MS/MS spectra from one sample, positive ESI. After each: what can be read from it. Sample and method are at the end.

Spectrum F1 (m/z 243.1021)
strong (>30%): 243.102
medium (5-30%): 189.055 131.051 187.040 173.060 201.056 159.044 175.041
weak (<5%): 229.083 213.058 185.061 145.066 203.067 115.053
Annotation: The ion is C15H15O3+. Estimated probability 1.00. Retention 325 s.
Fragment ions: 243.102: C15H15O3+ (precursor); 201.056: C12H9O3+ (C3H6 lost); 189.055: C11H9O3+ (C4H6 lost); 187.040: C11H7O3+ (C4H8 lost); 185.061: C12H9O2+ (C3H6O lost); 173.060: C11H9O2+ (C4H6O lost); 159.044: C10H7O2+ (C5H8O lost); 145.066: C10H9O+ (C5H6O2 lost); 131.051: C9H7O+; 115.053: C9H7+

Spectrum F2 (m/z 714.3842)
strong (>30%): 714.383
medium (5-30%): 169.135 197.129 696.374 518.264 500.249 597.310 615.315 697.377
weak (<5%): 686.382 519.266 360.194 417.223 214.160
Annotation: The ion is C35H52N7O9+. Class: Carboxylic acids and derivatives. Estimated probability 0.99. Retention 213 s.
Fragment ions: 714.383: C35H52N7O9+ (precursor); 696.374: C35H50N7O8+ (H2O lost); 615.315: C30H43N6O8+ (C5H9NO lost); 214.160: C15H20N+; 197.129: C10H17N2O2+; 169.135: C9H17N2O+

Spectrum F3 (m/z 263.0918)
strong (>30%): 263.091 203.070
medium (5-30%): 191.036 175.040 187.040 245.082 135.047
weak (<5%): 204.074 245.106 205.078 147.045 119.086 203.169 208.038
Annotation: The ion is C14H15O5+. Estimated probability 1.00. Retention 163 s.
Fragment ions: 263.091: C14H15O5+ (precursor); 245.082: C14H13O4+ (H2O lost); 203.070: C12H11O3+ (C2H4O2 lost); 191.036: C10H7O4+ (C4H8O lost); 187.040: C11H7O3+ (C3H8O2 lost); 175.040: C10H7O3+ (C4H8O2 lost); 147.045: C9H7O2+

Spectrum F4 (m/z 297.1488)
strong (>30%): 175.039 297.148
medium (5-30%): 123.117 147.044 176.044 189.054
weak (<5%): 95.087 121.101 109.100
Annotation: The ion is C19H21O3+. Estimated probability 1.00. Retention 289 s.
Fragment ions: 297.148: C19H21O3+ (precursor); 189.054: C11H9O3+; 175.039: C10H7O3+; 147.044: C9H7O2+; 123.117: C9H15+; 121.101: C9H13+; 95.087: C7H11+

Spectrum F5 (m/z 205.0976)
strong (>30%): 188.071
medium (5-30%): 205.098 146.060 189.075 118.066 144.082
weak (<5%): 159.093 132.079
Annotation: Tryptophan, C11H12N2O2, [M+H]+, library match (level 2). SMILES NC(Cc1c[nH]c2ccccc12)C(=O)O Ambiguous: O=C(O)CNCc1c[nH]c2ccccc12 fits too. Retention 80 s.
Fragment ions: 205.098: C11H13N2O2+ (precursor); 188.071: C11H10NO2+ (NH3 lost); 159.093: C10H11N2+ (CH2O2 lost); 146.060: C9H8NO+ (C2H5NO lost); 144.082: C10H10N+ (CH3NO2 lost); 118.066: C8H8N+ (C3H5NO2 lost)

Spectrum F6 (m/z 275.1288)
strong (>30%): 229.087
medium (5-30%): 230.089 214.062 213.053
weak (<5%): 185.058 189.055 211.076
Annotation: Ion C16H19O4+, likely [M+H]+ of C16H18O4; structure open. Class: Coumarins and derivatives. Estimated probability 0.99. Retention 292 s.
Ranked candidates for C16H18O4 [M+H]+: 0.06 CCOC(C)(C)C=Cc1cc2ccc(=O)oc2cc1O (in silico); 0.05 CCOC(C)(C)C1Cc2cc3ccc(=O)oc3cc2O1 (in silico); 0.03 CCOC1Cc2cc3ccc(=O)oc3cc2OC1(C)C (in silico); 0.86 other
Fragment ions: 229.087: C14H13O3+ (C2H6O lost)

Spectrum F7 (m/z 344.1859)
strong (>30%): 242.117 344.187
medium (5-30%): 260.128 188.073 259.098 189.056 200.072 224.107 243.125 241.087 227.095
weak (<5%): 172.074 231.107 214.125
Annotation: The ion is C20H26NO4+. Class: Quinolines and derivatives. Estimated probability 1.00. Retention 330 s.
Fragment ions: 344.187: C20H26NO4+ (precursor); 260.128: C15H18NO3+ (C5H8O lost); 259.098: C15H15O4+ (C5H11N lost); 242.117: C15H16NO2+; 241.087: C15H13O3+; 224.107: C15H14NO+; 200.072: C12H10NO2+; 189.056: C11H9O3+; 188.073: C11H10NO2+

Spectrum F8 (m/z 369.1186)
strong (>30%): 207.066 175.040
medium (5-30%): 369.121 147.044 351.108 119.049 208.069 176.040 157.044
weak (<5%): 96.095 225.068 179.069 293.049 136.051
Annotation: The ion is C17H21O9+. Estimated probability 1.00. Retention 166 s.
Fragment ions: 369.121: C17H21O9+ (precursor); 351.108: C17H19O8+ (H2O lost); 207.066: C11H11O4+; 175.040: C10H7O3+; 147.044: C9H7O2+; 119.049: C8H7O+

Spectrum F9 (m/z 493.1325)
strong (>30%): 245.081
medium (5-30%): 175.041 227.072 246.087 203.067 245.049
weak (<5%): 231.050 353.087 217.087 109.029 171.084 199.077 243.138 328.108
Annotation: The ion is C23H25O12+. Class: Coumarins and derivatives. Estimated probability 0.99. Retention 185 s.
Fragment ions: 353.087: C16H17O9+; 245.081: C14H13O4+; 245.049: C6H13O10+; 231.050: C9H11O7+; 227.072: C14H11O3+; 217.087: C13H13O3+; 175.041: C10H7O3+; 109.029: C6H5O2+

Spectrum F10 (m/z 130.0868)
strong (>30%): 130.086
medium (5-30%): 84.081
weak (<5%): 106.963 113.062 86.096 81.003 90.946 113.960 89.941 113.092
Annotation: Ion C6H12NO2+, likely [M+H]+ of C6H11NO2; structure open. Estimated probability 0.95. Retention 19 s.
Ranked candidates for C6H11NO2 [M+H]+: 0.15 cycloleucine, NC1(C(=O)O)CCCC1; 0.04 Pipecolic acid, O=C(O)C1CCCCN1; 0.81 other
Fragment ions: 130.086: C6H12NO2+ (precursor); 86.096: C5H12N+ (CO2 lost); 84.081: C5H10N+ (CH2O2 lost)

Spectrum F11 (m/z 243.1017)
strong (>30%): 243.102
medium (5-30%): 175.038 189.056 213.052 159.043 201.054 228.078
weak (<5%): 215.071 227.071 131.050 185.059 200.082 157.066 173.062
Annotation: The ion is C15H15O3+. Class: Coumarins and derivatives. Estimated probability 1.00. Retention 237 s.
Ranked candidates for C15H14O3 [M+H]+: 0.07 C=C(C)C1Cc2c(ccc3c(=O)cc(C)oc23)O1; 0.05 C=C(C)C1Cc2c(ccc3oc(C)cc(=O)c23)O1; 0.88 other
Fragment ions: 243.102: C15H15O3+ (precursor); 227.071: C14H11O3+ (CH4 lost); 215.071: C13H11O3+ (C2H4 lost); 201.054: C12H9O3+ (C3H6 lost); 189.056: C11H9O3+ (C4H6 lost); 185.059: C12H9O2+ (C3H6O lost); 175.038: C10H7O3+ (C5H8 lost); 157.066: C11H9O+ (C4H6O2 lost); 131.050: C9H7O+

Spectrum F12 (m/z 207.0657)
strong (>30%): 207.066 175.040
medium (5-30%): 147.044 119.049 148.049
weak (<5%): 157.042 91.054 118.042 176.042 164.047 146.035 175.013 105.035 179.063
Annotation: The ion is C11H11O4+. Class: Cinnamic acids and derivatives. Estimated probability 1.00. Retention 167 s.
Fragment ions: 207.066: C11H11O4+ (precursor); 175.040: C10H7O3+ (CH4O lost); 147.044: C9H7O2+ (C2H4O2 lost); 119.049: C8H7O+ (C3H4O3 lost); 91.054: C7H7+

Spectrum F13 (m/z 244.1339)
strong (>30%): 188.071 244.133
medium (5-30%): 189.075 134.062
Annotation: Ion C15H18NO2+, likely [M+H]+ of C15H17NO2; structure open. Class: Quinolines and derivatives. Estimated probability 0.99. Retention 290 s.
Ranked candidates for C15H17NO2 [M+H]+: 0.20 Cn1c(=O)c2c(c3ccccc31)OC(C)(C)CC2; 0.80 other
Fragment ions: 244.133: C15H18NO2+ (precursor); 188.071: C11H10NO2+ (C4H8 lost)

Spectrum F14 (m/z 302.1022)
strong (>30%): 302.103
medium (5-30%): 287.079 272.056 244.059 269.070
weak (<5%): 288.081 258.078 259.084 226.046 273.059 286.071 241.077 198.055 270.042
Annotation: Ion C16H16NO5+, likely [M+H]+ of C16H15NO5; structure open. Class: Quinolines and derivatives. Estimated probability 0.98. Retention 296 s.
Ranked candidates for C16H15NO5 [M+H]+: 0.30 Citrusinine I, COc1cc(O)c2c(=O)c3cccc(O)c3n(C)c2c1OC; 0.06 1,5-dihydroxy-2,3-dimethoxy-10-methyl-9-acridone, COc1cc2c(c(O)c1OC)c(=O)c1cccc(O)c1n2C; 0.64 other
Fragment ions: 302.103: C16H16NO5+ (precursor); 286.071: C15H12NO5+ (CH4 lost); 272.056: C14H10NO5+ (C2H6 lost); 258.078: C14H12NO4+ (C2H4O lost); 244.059: C13H10NO4+ (C3H6O lost); 198.055: C12H8NO2+

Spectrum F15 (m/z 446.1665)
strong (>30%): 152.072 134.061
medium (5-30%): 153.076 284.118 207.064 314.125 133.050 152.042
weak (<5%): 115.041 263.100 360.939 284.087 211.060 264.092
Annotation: Ion C19H28NO11+, likely [M+H]+ of C19H27NO11; structure open. Estimated probability 0.92. Retention 135 s.
Ranked candidates for C19H27NO11 [M+H]+: 0.07 Lucuminamide, NC(=O)C(OC1OC(COC2OCC(O)C(O)C2O)C(O)C(O)C1O)c1ccccc1; 0.05 CNc1ccccc1C(=O)OC1OC(COC2OCC(O)C(O)C2O)C(O)C(O)C1O (in silico); 0.03 CNc1ccccc1C(=O)OC1OC(COC2OCC(O)(CO)C2O)C(O)C(O)C1O (in silico); 0.85 other
Fragment ions: 314.125: C14H20NO7+; 207.064: C11H11O4+; 152.072: C8H10NO2+; 134.061: C8H8NO+; 133.050: C5H9O4+; 115.041: C5H7O3+

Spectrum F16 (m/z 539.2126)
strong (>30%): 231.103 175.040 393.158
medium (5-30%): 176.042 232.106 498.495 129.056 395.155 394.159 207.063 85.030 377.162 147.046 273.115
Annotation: Ion C26H35O12+, likely [M+H]+ of C26H34O12; structure open. Class: Coumarins and derivatives. Estimated probability 0.93. Retention 172 s.
Ranked candidates for C26H34O12 [M+H]+: 0.18 CC(C)=CCc1c(OC2OC(COC3OC(C)C(O)C(O)C3O)C(O)C(O)C2O)ccc2ccc(=O)oc12 (in silico); 0.82 other
Fragment ions: 395.155: C16H27O11+; 393.158: C20H25O8+; 377.162: C20H25O7+; 273.115: C16H17O4+; 231.103: C14H15O3+; 175.040: C10H7O3+; 147.046: C9H7O2+; 129.056: C6H9O3+; 85.030: C4H5O2+

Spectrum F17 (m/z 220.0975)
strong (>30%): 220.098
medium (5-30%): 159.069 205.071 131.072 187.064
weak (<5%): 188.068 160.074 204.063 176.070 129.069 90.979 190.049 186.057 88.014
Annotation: The ion is C12H14NO3+. Estimated probability 1.00. Retention 231 s.
Fragment ions: 220.098: C12H14NO3+ (precursor); 190.049: C10H8NO3+ (C2H6 lost); 186.057: C11H8NO2+ (CH6O lost); 176.070: C10H10NO2+ (C2H4O lost); 129.069: C10H9+ (C2H5NO3 lost)

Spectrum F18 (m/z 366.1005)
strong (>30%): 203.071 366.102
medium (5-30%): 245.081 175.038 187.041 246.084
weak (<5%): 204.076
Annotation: The ion is C17H20NO6S+. Class: Coumarins and derivatives. Estimated probability 0.98. Retention 145 s.
Fragment ions: 366.102: C17H20NO6S+ (precursor); 245.081: C14H13O4+; 203.071: C12H11O3+; 187.041: C11H7O3+; 175.038: C10H7O3+

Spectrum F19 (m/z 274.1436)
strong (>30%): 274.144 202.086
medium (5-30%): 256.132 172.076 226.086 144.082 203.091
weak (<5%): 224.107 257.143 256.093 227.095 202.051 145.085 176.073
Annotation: Ion C16H20NO3+, likely [M+H]+ of C16H19NO3; structure open. Class: Quinolines and derivatives. Estimated probability 0.91. Retention 111 s.
Ranked candidates: 0.14 COc1c(CC2OC2(C)C)c(=O)n(C)c2ccccc12 as [M+H]+; 0.11 Edulinine, COc1c(CC(O)C(C)(C)O)c(=O)n(C)c2ccccc12 as [M+H-H2O]+; 0.11 Orijanone, COc1c(CC(=O)C(C)C)c(=O)n(C)c2ccccc12 as [M+H]+; 0.06 COc1c2c(nc3c(C)cccc13)OC(C(C)(C)O)C2 as [M+H]+ (in silico); 0.58 other
Fragment ions: 274.144: C16H20NO3+ (precursor); 256.132: C16H18NO2+ (H2O lost); 226.086: C14H12NO2+ (C2H8O lost); 224.107: C15H14NO+ (CH6O2 lost); 202.086: C12H12NO2+ (C4H8O lost); 202.051: C11H8NO3+ (C5H12 lost); 172.076: C11H10NO+; 144.082: C10H10N+

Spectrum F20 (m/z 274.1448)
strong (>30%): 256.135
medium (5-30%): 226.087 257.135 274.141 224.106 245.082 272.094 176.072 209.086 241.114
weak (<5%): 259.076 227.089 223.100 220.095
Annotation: Ion C16H20NO3+, likely [M+H]+ of C16H19NO3; structure open. Estimated probability 0.91. Retention 267 s.
Ranked candidates for C16H19NO3 [M+H]+: 0.30 COc1c(C=CC(C)(C)O)c(=O)n(C)c2ccccc12; 0.70 other
Fragment ions: 274.141: C16H20NO3+ (precursor); 256.135: C16H18NO2+ (H2O lost); 226.087: C14H12NO2+ (C2H8O lost); 224.106: C15H14NO+ (CH6O2 lost); 176.072: C10H10NO2+ (C6H10O lost)

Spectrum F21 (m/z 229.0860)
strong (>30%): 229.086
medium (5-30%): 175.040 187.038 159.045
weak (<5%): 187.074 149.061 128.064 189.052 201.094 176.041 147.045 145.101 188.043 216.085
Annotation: The ion is C14H13O3+. Estimated probability 1.00. Retention 176 s.
Fragment ions: 229.086: C14H13O3+ (precursor); 187.074: C12H11O2+ (C2H2O lost); 187.038: C11H7O3+ (C3H6 lost); 175.040: C10H7O3+ (C4H6 lost); 159.045: C10H7O2+ (C4H6O lost); 149.061: C9H9O2+ (C5H4O lost); 147.045: C9H7O2+ (C5H6O lost); 145.101: C11H13+ (C3O3 lost)

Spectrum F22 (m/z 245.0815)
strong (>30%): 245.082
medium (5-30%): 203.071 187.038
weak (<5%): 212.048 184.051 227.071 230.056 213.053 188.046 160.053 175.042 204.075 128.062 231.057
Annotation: The ion is C14H13O4+. Estimated probability 1.00. Retention 229 s.
Fragment ions: 245.082: C14H13O4+ (precursor); 227.071: C14H11O3+ (H2O lost); 203.071: C12H11O3+ (C2H2O lost); 187.038: C11H7O3+ (C3H6O lost)

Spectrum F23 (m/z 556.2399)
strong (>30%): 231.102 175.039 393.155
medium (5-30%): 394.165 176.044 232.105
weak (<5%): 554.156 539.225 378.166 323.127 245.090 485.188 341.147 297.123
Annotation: Ion C26H38NO12+, likely [M+NH4]+ of C26H34O12; structure open. Estimated probability 0.90. Retention 171 s.
Ranked candidates for C26H34O12 [M+NH4]+: 0.15 CC(C)=CCc1c(OC2OC(COC3OC(C)C(O)C(O)C3O)C(O)C(O)C2O)ccc2ccc(=O)oc12 (in silico); 0.05 CC(C)=CCc1cc2ccc(=O)oc2cc1OC1OC(COC2OC(C)C(O)C(O)C2O)C(O)C(O)C1O (in silico); 0.80 other
Fragment ions: 394.165: C23H24NO5+; 393.155: C20H25O8+; 231.102: C14H15O3+; 175.039: C10H7O3+

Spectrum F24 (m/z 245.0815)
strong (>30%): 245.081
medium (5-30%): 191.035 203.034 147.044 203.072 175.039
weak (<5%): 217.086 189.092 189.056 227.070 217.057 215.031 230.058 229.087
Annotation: Ion C14H13O4+, likely [M+H]+ of C14H12O4; structure open. Class: Coumarins and derivatives. Estimated probability 0.87. Retention 274 s.
Fragment ions: 245.081: C14H13O4+ (precursor); 227.070: C14H11O3+ (H2O lost); 217.086: C13H13O3+ (CO lost); 203.072: C12H11O3+ (C2H2O lost); 203.034: C11H7O4+ (C3H6 lost); 191.035: C10H7O4+ (C4H6 lost); 189.092: C12H13O2+ (C2O2 lost); 189.056: C11H9O3+ (C3H4O lost); 175.039: C10H7O3+ (C4H6O lost); 147.044: C9H7O2+ (C5H6O2 lost)

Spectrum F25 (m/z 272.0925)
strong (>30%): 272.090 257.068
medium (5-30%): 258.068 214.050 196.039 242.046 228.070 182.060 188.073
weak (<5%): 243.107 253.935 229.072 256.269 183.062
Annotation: Ion C15H14NO4+, likely [M+H]+ of C15H13NO4; structure open. Estimated probability 0.95. Retention 262 s.
Fragment ions: 272.090: C15H14NO4+ (precursor); 242.046: C13H8NO4+ (C2H6 lost); 214.050: C12H8NO3+ (C3H6O lost); 188.073: C11H10NO2+ (C4H4O2 lost); 182.060: C12H8NO+ (C3H6O3 lost)

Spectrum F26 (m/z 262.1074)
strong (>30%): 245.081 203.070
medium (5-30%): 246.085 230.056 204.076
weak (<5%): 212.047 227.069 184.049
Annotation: The ion is C14H16NO4+. Estimated probability 1.00. Retention 230 s.
Fragment ions: 245.081: C14H13O4+ (NH3 lost); 203.070: C12H11O3+ (C2H5NO lost)

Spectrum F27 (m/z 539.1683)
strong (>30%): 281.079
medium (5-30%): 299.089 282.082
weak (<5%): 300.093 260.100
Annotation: The ion is C30H28NaO8+. Estimated probability 0.99. Retention 346 s.
Fragment ions: 299.089: C15H16NaO5+; 281.079: C15H14NaO4+

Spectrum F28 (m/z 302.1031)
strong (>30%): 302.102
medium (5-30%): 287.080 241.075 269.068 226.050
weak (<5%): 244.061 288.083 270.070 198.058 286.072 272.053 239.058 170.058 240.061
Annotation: Ion C16H16NO5+, likely [M+H]+ of C16H15NO5; structure open. Class: Quinolines and derivatives. Estimated probability 0.98. Retention 262 s.
Ranked candidates for C16H15NO5 [M+H]+: 0.15 Citpressine I, COc1cc(O)c2c(=O)c3ccc(O)c(OC)c3n(C)c2c1; 0.05 grandisine I, COc1cc(O)c2c(=O)c3ccc(OC)c(O)c3n(C)c2c1; 0.80 other
Fragment ions: 302.102: C16H16NO5+ (precursor); 286.072: C15H12NO5+ (CH4 lost); 244.061: C13H10NO4+ (C3H6O lost); 226.050: C13H8NO3+ (C3H8O2 lost)

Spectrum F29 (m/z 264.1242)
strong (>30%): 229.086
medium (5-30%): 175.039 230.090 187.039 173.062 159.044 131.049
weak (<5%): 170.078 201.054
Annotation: Ion C14H18NO4+, likely [M+NH4]+ of C14H14O4; structure open. Estimated probability 0.97. Retention 176 s.
Ranked candidates for C14H14O4 [M+NH4]+: 0.10 CC1(C)Oc2ccc3ccc(=O)oc3c2CC1O; 0.90 other
Fragment ions: 229.086: C14H13O3+ (H2O + NH3 lost); 187.039: C11H7O3+ (C3H11NO lost); 175.039: C10H7O3+ (C4H11NO lost); 159.044: C10H7O2+; 131.049: C9H7O+

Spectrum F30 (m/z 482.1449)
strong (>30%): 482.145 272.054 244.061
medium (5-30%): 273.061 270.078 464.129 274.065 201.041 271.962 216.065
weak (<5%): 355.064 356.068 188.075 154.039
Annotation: Ion C25H24NO9+, likely [M+H]+ of C25H23NO9; structure open. Estimated probability 0.91. Retention 316 s.
Fragment ions: 482.145: C25H24NO9+ (precursor); 273.061: C11H13O8+; 270.078: C15H12NO4+; 244.061: C13H10NO4+; 216.065: C12H10NO3+; 201.041: C8H9O6+

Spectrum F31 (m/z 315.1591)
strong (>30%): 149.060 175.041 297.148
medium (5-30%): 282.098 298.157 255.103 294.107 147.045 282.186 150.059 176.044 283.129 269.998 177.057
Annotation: The ion is C19H23O4+. Estimated probability 0.98. Retention 289 s.
Fragment ions: 297.148: C19H21O3+ (H2O lost); 255.103: C16H15O3+ (C3H8O lost); 175.041: C10H7O3+; 149.060: C9H9O2+; 147.045: C9H7O2+

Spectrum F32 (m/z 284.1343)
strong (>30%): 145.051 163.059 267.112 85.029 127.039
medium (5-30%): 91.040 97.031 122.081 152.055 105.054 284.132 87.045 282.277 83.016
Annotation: Ion C10H22NO8+, likely [M+NH4]+ of C10H18O8; structure open. Estimated probability 0.94. Retention 21 s.
Fragment ions: 284.132: C10H22NO8+ (precursor); 163.059: C6H11O5+; 152.055: C4H10NO5+; 145.051: C6H9O4+; 127.039: C6H7O3+; 105.054: C4H9O3+; 91.040: C3H7O3+; 87.045: C4H7O2+; 85.029: C4H5O2+

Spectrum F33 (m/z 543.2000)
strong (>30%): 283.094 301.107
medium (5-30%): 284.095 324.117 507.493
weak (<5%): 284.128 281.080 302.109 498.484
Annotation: The ion is C30H32NaO8+. Estimated probability 0.94. Retention 238 s.
Fragment ions: 283.094: C15H16NaO4+

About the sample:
Source: Citrus sinensis
Mass spectrometer: maXis 4G
Study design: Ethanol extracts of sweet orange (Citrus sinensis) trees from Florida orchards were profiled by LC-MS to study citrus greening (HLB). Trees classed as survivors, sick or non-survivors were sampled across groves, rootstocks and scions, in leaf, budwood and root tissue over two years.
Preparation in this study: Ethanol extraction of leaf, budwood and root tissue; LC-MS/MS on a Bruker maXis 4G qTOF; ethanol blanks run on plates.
Sample metadata: genotype: rootstock 897 (Cleo x Flying Dragon Trifoliate); extract: ethanol; strain: Ruby Red scion; health: Survivor; material: Roots; setting: orchard grove; disease rating: 2
Study: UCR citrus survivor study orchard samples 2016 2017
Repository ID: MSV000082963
